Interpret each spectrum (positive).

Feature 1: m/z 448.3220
60.081;6 <C3H10N+>
67.054;7 <C5H7+>
75.026;100 <C3H7S+>
79.054;9 <C6H7+>
81.070;10 <C6H9+>
85.028;21 <C4H5O2+>
85.065;5 <C5H9O+>
92.053;17 <C3H10NS+>
93.070;9 <C7H9+>
95.086;11 <C7H11+>
105.070;7 <C8H9+>
107.086;10 <C8H11+>
119.086;7 <C9H11+>
121.101;6 <C9H13+>
133.101;5 <C10H13+>
147.116;5 <C11H15+>
159.117;5 <C12H15+>
161.132;4 <C12H17+>
174.095;6 <C8H16NOS+>
201.164;5 <C15H21+>
339.267;6 <C24H35O+>
430.313;50 <C27H44NOS+ (loss of H2O)>
Interpretation: Ion formula probably C27H46NO2S+. tR 6.9 min.

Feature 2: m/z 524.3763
55.054;10 <C4H7+>
67.054;9 <C5H7+>
75.026;85 <C3H7S+>
81.070;13 <C6H9+>
84.081;16 <C5H10N+>
86.096;17 <C5H12N+>
92.053;19 <C3H10NS+>
95.085;18 <C7H11+>
97.101;9 <C7H13+>
105.070;12 <C8H9+>
107.086;12 <C8H11+>
119.085;14 <C9H11+>
121.101;10 <C9H13+>
132.102;13 <C6H14NO2+>
133.101;14 <C10H13+>
145.101;12 <C11H13+>
159.117;15 <C12H15+>
171.117;10 <C13H15+>
253.195;15 <C19H25+>
379.298;15 <C27H39O+>
470.345;100 <C30H48NOS+ (loss of 3 H2O)>
488.356;25 <C30H50NO2S+ (loss of 2 H2O)>
Interpretation: Likely formula C30H53NO4S ([M+H]+, ion C30H54NO4S+). tR 7.0 min.
Ranked candidates for C30H53NO4S [M+H]+: CSCCNC(=O)C(C)CCCC(C)C1CCC2C3C(O)CC4CC(O)CCC4(C)C3CC(O)C12C (in silico), p=0.22; other, p=0.78

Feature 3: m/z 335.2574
55.054;5 <C4H7+>
67.054;4 <C5H7+>
69.070;6 <C5H9+>
79.054;3 <C6H7+>
81.070;9 <C6H9+>
93.070;5 <C7H9+>
95.085;14 <C7H11+>
107.086;4 <C8H11+>
109.065;11 <C7H9O+>
109.101;3 <C8H13+>
119.085;4 <C9H11+>
121.101;5 <C9H13+>
122.073;3
123.080;41 <C8H11O+>
135.080;6 <C9H11O+>
137.096;3 <C9H13O+>
151.112;32 <C10H15O+>
165.128;3 <C11H17O+>
179.143;35 <C12H19O+>
279.194;4
303.232;4 <C20H31O2+ (loss of CH4O)>
335.258;100 <C21H35O3+ (precursor)>
Interpretation: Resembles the [M+H-H2O]+ spectrum of FA 18:2;O methyl ester (m/z 293.2475); the precursor differs by +C2H2O. That gives C21H35O3+. The link is tentative. tR 8.1 min.

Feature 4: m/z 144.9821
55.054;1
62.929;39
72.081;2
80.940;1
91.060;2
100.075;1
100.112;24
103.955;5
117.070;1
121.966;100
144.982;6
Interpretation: Not annotated. tR 8.1 min.

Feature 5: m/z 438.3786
55.054;4
57.070;8 <C4H9+>
65.042;3
71.085;3
89.060;100
93.070;5 <C7H9+>
107.070;3
133.086;45
138.828;4
151.097;7 <C6H15O4+>
153.982;3
177.112;9
239.149;97 <C10H23O6+>
421.349;4
Interpretation: Likely formula C23H48O6 ([M+NH4]+, ion C23H52NO6+). Likely class: Organooxygen compounds. tR 8.4 min.
Ranked candidates for C23H48O6 [M+NH4]+: 2-[2-[2-[2-(2-tridecoxyethoxy)ethoxy]ethoxy]ethoxy]ethanol, CCCCCCCCCCCCCOCCOCCOCCOCCOCCO, p=0.22; CCCCCCCCCCCC(C)OCCOCCOCCOCCOCCO (in silico), p=0.05; other, p=0.73

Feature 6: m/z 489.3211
89.039;5 <C7H5+>
117.034;20 <C8H5O+>
145.028;58 <C9H5O2+>
149.060;11 <C9H9O2+>
177.055;100 <C10H9O3+>
220.042;4
287.919;4
477.143;4
Interpretation: Ion formula probably C29H45O6+. tR 8.9 min.

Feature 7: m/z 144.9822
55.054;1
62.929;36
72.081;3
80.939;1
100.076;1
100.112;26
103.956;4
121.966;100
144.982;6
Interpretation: Unassigned. tR 8.9 min.

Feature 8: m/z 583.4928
55.054;79 <C4H7+>
67.054;56 <C5H7+>
69.070;98 <C5H9+>
79.054;25 <C6H7+>
81.070;98 <C6H9+>
83.085;65 <C6H11+>
93.070;40 <C7H9+>
95.085;100 <C7H11+>
97.101;57 <C7H13+>
107.086;26 <C8H11+>
109.101;46 <C8H13+>
111.117;22 <C8H15+>
119.085;27 <C9H11+>
121.101;36 <C9H13+>
133.101;29 <C10H13+>
135.117;47 <C10H15+>
217.195;43 <C16H25+>
235.205;62 <C16H27O+>
253.215;42 <C16H29O2+>
285.242;45 <C17H33O3+>
286.131;23
299.139;65
Interpretation: Ion C35H67O6+; neutral C35H66O6, RDBE 3; structure open. tR 9.1 min.

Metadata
Species: Mus musculus
Instrument: Q Exactive
Preparation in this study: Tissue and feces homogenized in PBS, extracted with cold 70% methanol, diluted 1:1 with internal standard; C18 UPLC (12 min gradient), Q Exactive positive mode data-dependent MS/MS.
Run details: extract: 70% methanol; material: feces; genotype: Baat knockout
Study: BAAT knockout mouse metabolome
Keywords: Mouse, bile acid, BAAT
MassIVE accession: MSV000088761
